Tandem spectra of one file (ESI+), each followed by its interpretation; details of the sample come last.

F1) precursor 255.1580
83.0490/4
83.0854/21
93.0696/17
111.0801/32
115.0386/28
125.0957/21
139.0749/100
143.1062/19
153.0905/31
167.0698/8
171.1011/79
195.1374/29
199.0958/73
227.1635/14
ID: Composition C14H23O4+; not identified further. Confidence 0.93. Retention time: 3.8 min.

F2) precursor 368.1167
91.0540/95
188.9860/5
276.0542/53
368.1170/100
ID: Ion C19H24Cl2NO2+, likely [M]+ of C19H24Cl2NO2; structure open. Class: Benzene and substituted derivatives. Confidence 0.90. Retention time: 3.8 min.
Structure candidates for C19H24Cl2NO2 [M]+, most likely first: C[N+](C)(CCOCCOc1ccc(Cl)cc1Cl)Cc1ccccc1 (in silico) (22%) | none of these (78%)

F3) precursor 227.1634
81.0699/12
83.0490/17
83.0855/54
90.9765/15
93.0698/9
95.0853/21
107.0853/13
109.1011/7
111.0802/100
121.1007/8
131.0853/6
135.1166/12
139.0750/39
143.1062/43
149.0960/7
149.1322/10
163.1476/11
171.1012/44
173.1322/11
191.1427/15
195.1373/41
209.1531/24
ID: Composition C13H23O3+; not identified further. Confidence 1.00. Retention time: 3.8 min.

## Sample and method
Sample origin: Homo sapiens
Acquired on: Q Exactive
Study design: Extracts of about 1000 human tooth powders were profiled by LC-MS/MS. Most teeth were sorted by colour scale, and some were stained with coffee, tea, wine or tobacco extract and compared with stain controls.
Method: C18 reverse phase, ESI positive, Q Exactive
Clinical group: no disease reported
Material: tooth powder
Extract: methanol-water (1:1)
Dataset: phase2 1000 teeth
Accession: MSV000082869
